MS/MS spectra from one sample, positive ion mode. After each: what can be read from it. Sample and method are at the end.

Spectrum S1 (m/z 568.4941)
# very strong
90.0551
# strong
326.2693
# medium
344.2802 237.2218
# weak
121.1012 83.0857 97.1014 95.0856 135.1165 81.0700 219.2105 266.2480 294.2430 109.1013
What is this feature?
Composition C34H66NO5+; not identified further. Class: Carboxylic acids and derivatives. Estimated probability 1.00. RT = 774 s.
Peak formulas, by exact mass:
  344.2802 = C19H38NO4+
  326.2693 = C19H36NO3+
  266.2480 = C17H32NO+
  237.2218 = C16H29O+
  219.2105 = C16H27+
  135.1165 = C10H15+
  121.1012 = C9H13+
  97.1014 = C7H13+
  95.0856 = C7H11+
  90.0551 = C3H8NO2+
  83.0857 = C6H11+
  81.0700 = C6H9+

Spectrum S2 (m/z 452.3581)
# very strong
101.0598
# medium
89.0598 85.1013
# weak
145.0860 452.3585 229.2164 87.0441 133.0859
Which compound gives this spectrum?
Ion formula probably C23H50NO7+. Estimated probability 0.68. RT = 644 s.
Peak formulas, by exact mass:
  452.3585 = precursor
  229.2164 = C14H29O2+
  145.0860 = C7H13O3+
  101.0598 = C5H9O2+
  89.0598 = C4H9O2+
  85.1013 = C6H13+

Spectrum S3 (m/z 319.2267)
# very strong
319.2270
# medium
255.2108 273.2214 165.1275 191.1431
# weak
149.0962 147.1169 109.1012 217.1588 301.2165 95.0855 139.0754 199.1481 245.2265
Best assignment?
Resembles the [M+H-H2O]+ spectrum of 7-hydroxy-1,4a-dimethyl-9-oxo-7-propan-2-yl-2,3,4,4b,5,6,10,10a-octahydrophenanthrene-1-carboxylic acid (CC(C)C1(O)C=C2C(=O)CC3C(C)(C(=O)O)CCCC3(C)C2CC1, m/z 317.2111); the precursor differs by +H2. Ion formula C20H31O3+. Suggests two more hydrogens (a reduced form). The link is tentative. RT = 629 s.
Peak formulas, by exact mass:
  319.2270 = precursor
  301.2165 = C20H29O2+ (H2O lost)
  273.2214 = C19H29O+ (CH2O2 lost)
  255.2108 = C19H27+ (CH2O2 + H2O lost)
  245.2265 = C18H29+ (C2H2O3 lost)
  217.1588 = C15H21O+
  199.1481 = C15H19+
  191.1431 = C13H19O+
  165.1275 = C11H17O+
  149.0962 = C10H13O+
  147.1169 = C11H15+
  139.0754 = C8H11O2+
  109.1012 = C8H13+
  95.0855 = C7H11+

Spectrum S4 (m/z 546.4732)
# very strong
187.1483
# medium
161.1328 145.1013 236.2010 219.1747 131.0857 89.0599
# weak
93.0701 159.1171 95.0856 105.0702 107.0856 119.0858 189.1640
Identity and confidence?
C31H64NO6+ fits the precursor and fragments; [M+NH4]+ of C31H60O6. Structure not assigned. RT = 775 s.
Peak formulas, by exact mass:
  236.2010 = C15H26NO+
  219.1747 = C15H23O+
  189.1640 = C14H21+
  187.1483 = C14H19+
  161.1328 = C12H17+
  159.1171 = C12H15+
  145.1013 = C11H13+
  131.0857 = C10H11+
  119.0858 = C9H11+
  107.0856 = C8H11+
  105.0702 = C8H9+
  95.0856 = C7H11+
  93.0701 = C7H9+

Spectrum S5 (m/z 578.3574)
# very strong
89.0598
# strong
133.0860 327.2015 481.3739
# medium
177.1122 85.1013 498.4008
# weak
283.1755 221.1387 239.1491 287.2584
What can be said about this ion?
Ion C25H56NO11S+, likely [M+NH4]+ of C25H52O11S; structure open. Class: Organic sulfuric acids and derivatives. Estimated probability 0.95. RT = 790 s.
Peak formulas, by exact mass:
  481.3739 = C25H53O8+ (H3NO3S lost)
  327.2015 = C14H31O8+
  283.1755 = C12H27O7+
  221.1387 = C10H21O5+
  177.1122 = C8H17O4+
  133.0860 = C6H13O3+
  89.0598 = C4H9O2+
  85.1013 = C6H13+
Chance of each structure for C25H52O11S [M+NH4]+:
  CCCCCCCCCCCOCCOCCOCCOCCOCCOCCOCCOS(=O)(=O)O (0.50)
  none of these (0.50)

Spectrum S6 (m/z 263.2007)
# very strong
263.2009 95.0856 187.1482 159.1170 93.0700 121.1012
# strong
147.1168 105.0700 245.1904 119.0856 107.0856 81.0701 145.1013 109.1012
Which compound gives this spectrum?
Composition C17H27O2+; not identified further. Estimated probability 1.00. RT = 607 s.
Peak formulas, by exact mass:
  263.2009 = precursor
  245.1904 = C17H25O+ (H2O lost)
  187.1482 = C14H19+ (C3H8O2 lost)
  159.1170 = C12H15+
  147.1168 = C11H15+
  145.1013 = C11H13+
  121.1012 = C9H13+
  119.0856 = C9H11+
  109.1012 = C8H13+
  107.0856 = C8H11+
  105.0700 = C8H9+
  95.0856 = C7H11+
  93.0700 = C7H9+
  81.0701 = C6H9+

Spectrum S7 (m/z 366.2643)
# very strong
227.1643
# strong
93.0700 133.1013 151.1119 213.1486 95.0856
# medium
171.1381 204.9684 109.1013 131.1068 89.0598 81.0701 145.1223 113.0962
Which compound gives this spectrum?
Composition C21H36NO4+; not identified further. Estimated probability 0.98. RT = 613 s.
Peak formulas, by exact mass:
  227.1643 = C13H23O3+
  213.1486 = C12H21O3+
  171.1381 = C10H19O2+
  151.1119 = C10H15O+
  145.1223 = C8H17O2+
  133.1013 = C10H13+
  131.1068 = C7H15O2+
  113.0962 = C7H13O+
  109.1013 = C8H13+
  95.0856 = C7H11+
  93.0700 = C7H9+
  81.0701 = C6H9+

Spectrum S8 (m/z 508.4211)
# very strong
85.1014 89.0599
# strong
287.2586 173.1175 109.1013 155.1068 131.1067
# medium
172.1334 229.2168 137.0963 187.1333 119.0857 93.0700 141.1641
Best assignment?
Composition C27H58NO7+; not identified further. Estimated probability 0.96. RT = 678 s.
Peak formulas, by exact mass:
  287.2586 = C17H35O3+
  229.2168 = C14H29O2+
  187.1333 = C10H19O3+
  173.1175 = C9H17O3+
  172.1334 = C9H18NO2+
  155.1068 = C9H15O2+
  141.1641 = C10H21+
  137.0963 = C9H13O+
  131.1067 = C7H15O2+
  119.0857 = C9H11+
  109.1013 = C8H13+
  93.0700 = C7H9+
  85.1014 = C6H13+

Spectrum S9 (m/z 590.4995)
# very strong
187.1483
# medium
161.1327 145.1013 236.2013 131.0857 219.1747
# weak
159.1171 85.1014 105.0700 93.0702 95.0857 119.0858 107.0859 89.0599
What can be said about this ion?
The ion is best explained as C33H68NO7+. RT = 764 s.
Peak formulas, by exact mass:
  236.2013 = C15H26NO+
  219.1747 = C15H23O+
  187.1483 = C14H19+
  161.1327 = C12H17+
  159.1171 = C12H15+
  145.1013 = C11H13+
  131.0857 = C10H11+
  119.0858 = C9H11+
  107.0859 = C8H11+
  105.0700 = C8H9+
  95.0857 = C7H11+
  93.0702 = C7H9+
  85.1014 = C6H13+

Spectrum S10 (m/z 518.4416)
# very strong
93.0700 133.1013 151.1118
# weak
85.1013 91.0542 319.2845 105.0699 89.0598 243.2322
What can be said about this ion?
Best formula C29H56O6 as [M+NH4]+; not identified further. RT = 710 s.
Peak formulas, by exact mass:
  319.2845 = C18H39O4+
  151.1118 = C10H15O+
  133.1013 = C10H13+
  105.0699 = C8H9+
  93.0700 = C7H9+
  91.0542 = C7H7+
  85.1013 = C6H13+

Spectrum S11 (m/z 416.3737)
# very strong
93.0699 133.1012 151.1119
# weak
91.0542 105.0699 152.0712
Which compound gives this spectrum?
Ion formula probably C24H50NO4+. Estimated probability 0.63. RT = 706 s.
Peak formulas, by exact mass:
  151.1119 = C10H15O+
  133.1012 = C10H13+
  105.0699 = C8H9+
  93.0699 = C7H9+
  91.0542 = C7H7+

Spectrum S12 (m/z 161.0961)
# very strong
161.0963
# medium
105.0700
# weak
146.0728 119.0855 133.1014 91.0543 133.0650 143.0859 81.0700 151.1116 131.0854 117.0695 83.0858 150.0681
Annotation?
Composition C11H13O+; not identified further. Estimated probability 1.00. RT = 611 s.
Peak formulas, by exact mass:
  161.0963 = precursor
  146.0728 = C10H10O+•
  143.0859 = C11H11+ (H2O lost)
  133.1014 = C10H13+ (CO lost)
  133.0650 = C9H9O+ (C2H4 lost)
  131.0854 = C10H11+ (CH2O lost)
  119.0855 = C9H11+ (C2H2O lost)
  117.0695 = C9H9+ (C2H4O lost)
  105.0700 = C8H9+ (C3H4O lost)
  91.0543 = C7H7+ (C4H6O lost)
  81.0700 = C6H9+ (C5H4O lost)

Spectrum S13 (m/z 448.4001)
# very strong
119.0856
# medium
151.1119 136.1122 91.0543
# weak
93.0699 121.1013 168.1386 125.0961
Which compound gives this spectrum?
C25H54NO5+ fits the precursor and fragments; [M+NH4]+ of C25H50O5. Structure not assigned. RT = 738 s.
Peak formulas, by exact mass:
  168.1386 = C10H18NO+
  151.1119 = C10H15O+
  125.0961 = C8H13O+
  121.1013 = C9H13+
  119.0856 = C9H11+
  93.0699 = C7H9+
  91.0543 = C7H7+

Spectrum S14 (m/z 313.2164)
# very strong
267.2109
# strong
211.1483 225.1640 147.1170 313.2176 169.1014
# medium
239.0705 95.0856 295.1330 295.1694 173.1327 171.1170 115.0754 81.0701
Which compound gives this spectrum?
Composition C21H29O2+; not identified further. Estimated probability 1.00. RT = 598 s.
Peak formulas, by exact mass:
  313.2176 = precursor
  267.2109 = C20H27+ (CH2O2 lost)
  225.1640 = C17H21+ (C4H8O2 lost)
  211.1483 = C16H19+
  173.1327 = C13H17+
  171.1170 = C13H15+
  169.1014 = C13H13+
  147.1170 = C11H15+
  115.0754 = C6H11O2+
  95.0856 = C7H11+
  81.0701 = C6H9+

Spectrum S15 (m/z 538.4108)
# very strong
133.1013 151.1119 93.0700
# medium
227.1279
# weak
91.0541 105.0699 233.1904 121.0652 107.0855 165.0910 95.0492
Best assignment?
Ion formula probably C31H56NO6+. Estimated probability 0.67. RT = 676 s.
Peak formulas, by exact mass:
  233.1904 = C16H25O+
  227.1279 = C12H19O4+
  151.1119 = C10H15O+
  133.1013 = C10H13+
  121.0652 = C8H9O+
  105.0699 = C8H9+
  93.0700 = C7H9+
  91.0541 = C7H7+

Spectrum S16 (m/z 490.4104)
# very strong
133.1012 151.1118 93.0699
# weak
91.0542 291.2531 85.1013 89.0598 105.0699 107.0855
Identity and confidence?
Composition C27H56NO6+; not identified further. Another ion of the same compound would help confirm this. Estimated probability 0.94. RT = 683 s.
Peak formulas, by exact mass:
  291.2531 = C16H35O4+
  151.1118 = C10H15O+
  133.1012 = C10H13+
  105.0699 = C8H9+
  93.0699 = C7H9+
  91.0542 = C7H7+
  85.1013 = C6H13+

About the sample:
Source given for the study: environmental samples
MS platform: Q Exactive
Study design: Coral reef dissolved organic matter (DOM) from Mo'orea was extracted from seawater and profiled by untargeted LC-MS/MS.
Setting: coral reef, Mo'orea
Material: seawater DOM (PPL extract)
Method: Q Exactive LC-MS/MS, PPL extract
Data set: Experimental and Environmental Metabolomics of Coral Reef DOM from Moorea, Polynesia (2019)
